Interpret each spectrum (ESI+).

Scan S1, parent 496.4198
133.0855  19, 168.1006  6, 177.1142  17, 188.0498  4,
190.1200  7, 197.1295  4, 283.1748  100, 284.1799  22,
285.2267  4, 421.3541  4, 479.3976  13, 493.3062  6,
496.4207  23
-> C26H58NO7+; most likely C26H54O7 as [M+NH4]+. No structure assigned. Observed at 7.8 min.
Candidates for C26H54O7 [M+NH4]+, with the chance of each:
  3,6,9,12,15,18-Hexaoxadotriacontan-1-ol, CCCCCCCCCCCCCCOCCOCCOCCOCCOCCOCCO 0.28
  CCCCCCCCCCCCC(C)OCCOCCOCCOCCOCCOCCO (in silico) 0.05
  something else 0.67

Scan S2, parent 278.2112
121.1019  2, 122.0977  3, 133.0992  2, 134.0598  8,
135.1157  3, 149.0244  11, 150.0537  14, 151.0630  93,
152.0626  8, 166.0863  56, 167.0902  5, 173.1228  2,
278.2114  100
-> Neutral formula C17H27NO2 ([M+H]+); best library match 2-Ethylhexyl 4-(dimethylamino)benzoate, SMILES CCCCC(CC)COC(=O)c1ccc(N(C)C)cc1. Class: Benzenoids / Benzene and substituted derivatives. Observed at 7.8 min.

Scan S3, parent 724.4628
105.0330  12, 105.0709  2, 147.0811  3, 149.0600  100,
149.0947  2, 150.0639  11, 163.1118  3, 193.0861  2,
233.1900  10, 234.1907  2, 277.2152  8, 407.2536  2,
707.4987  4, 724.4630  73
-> C39H66NO11+; most likely C39H62O11 as [M+NH4]+. No structure assigned. Class: Benzene and substituted derivatives. Observed at 7.8 min.
Candidates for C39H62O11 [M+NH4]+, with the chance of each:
  CCCCCCCCc1ccc(OCCOCCOCCOCCOCCOCCOCCOCCOCCOC(=O)c2ccccc2)cc1 0.43
  CC(C)(C)CC(C)(C)c1ccc(OCCOCCOCCOCCOCCOCCOCCOCCOCCOC(=O)c2ccccc2)cc1 (in silico) 0.08
  something else 0.49

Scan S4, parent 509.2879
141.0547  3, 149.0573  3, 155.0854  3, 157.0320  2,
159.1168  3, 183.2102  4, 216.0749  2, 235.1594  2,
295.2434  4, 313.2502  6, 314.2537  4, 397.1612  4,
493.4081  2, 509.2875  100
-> The ion is C29H42NaO6+. Another ion of the same compound would help confirm this. Observed at 8.3 min.

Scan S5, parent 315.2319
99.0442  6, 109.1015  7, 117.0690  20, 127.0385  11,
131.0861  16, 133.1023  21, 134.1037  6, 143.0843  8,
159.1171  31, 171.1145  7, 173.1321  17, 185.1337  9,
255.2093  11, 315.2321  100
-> C21H31O2+; most likely C21H30O2 as [M+H]+. No structure assigned. Class: Prenol lipids. Observed at 8.4 min.
Candidates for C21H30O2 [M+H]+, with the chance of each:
  Methyl dehydroabietate, COC(=O)C1(C)CCCC2(C)c3ccc(C(C)C)cc3CCC12 0.45
  something else 0.55

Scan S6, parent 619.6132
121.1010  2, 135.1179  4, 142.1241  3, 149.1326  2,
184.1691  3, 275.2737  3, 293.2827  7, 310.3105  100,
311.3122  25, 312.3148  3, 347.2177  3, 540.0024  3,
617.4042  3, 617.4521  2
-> The ion is C40H79N2O2+. Observed at 9.1 min.

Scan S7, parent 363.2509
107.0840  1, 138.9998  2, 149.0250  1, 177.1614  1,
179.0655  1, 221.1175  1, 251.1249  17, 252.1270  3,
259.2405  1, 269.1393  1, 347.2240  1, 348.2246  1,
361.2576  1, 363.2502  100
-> C20H36NaO4+; most likely C20H36O4 as [M+Na]+. No structure assigned. Class: Fatty Acyls. Observed at 9.3 min.
Candidates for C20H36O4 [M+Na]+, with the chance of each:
  Bis(2-ethylhexyl), CCCCC(CC)COC(=O)C=CC(=O)OCC(CC)CCCC 0.30
  2-Butenedioic acid (2Z)-, dioctyl ester, CCCCCCCCOC(=O)C=CC(=O)OCCCCCCCC 0.23
  bis(6-methylheptyl) (Z)-but-2-enedioate, CC(C)CCCCCOC(=O)C=CC(=O)OCCCCCC(C)C 0.13
  bis(2,4,4-trimethylpentyl) (E)-but-2-enedioate, CC(COC(=O)C=CC(=O)OCC(C)CC(C)(C)C)CC(C)(C)C 0.07
  bis(2-propylpentyl) (Z)-but-2-enedioate, CCCC(CCC)COC(=O)C=CC(=O)OCC(CCC)CCC 0.04
  something else 0.23

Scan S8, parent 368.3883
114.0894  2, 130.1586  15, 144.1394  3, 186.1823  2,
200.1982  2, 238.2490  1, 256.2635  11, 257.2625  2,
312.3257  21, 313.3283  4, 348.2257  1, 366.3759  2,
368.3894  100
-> C24H50NO+; most likely C24H49NO as [M+H]+. No structure assigned. Class: Fatty Acyls. Observed at 11.4 min.
Candidates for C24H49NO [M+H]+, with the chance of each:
  N,N-dibutylhexadecanamide, CCCCCCCCCCCCCCCC(=O)N(CCCC)CCCC 0.29
  CCCCCCCCCCCCCCCC(=O)N(CC(C)C)CC(C)C (in silico) 0.10
  something else 0.61

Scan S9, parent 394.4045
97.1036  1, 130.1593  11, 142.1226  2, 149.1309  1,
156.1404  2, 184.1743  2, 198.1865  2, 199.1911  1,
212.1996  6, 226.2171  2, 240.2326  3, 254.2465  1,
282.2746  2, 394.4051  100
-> C26H52NO+; most likely C26H51NO as [M+H]+. No structure assigned. Class: Fatty Acyls. Observed at 11.5 min.
Candidates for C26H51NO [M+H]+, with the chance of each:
  N-octyloctadec-9-enamide, CCCCCCCCC=CCCCCCCCC(=O)NCCCCCCCC 0.47
  N,N-dibutyloctadec-9-enamide, CCCCCCCCC=CCCCCCCCC(=O)N(CCCC)CCCC 0.14
  something else 0.39

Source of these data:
Source: Cyanobacteria
MS platform: maXis
Study: Cyanobacteria Plate 32 33 34
Keywords: cyanobacterial extracts
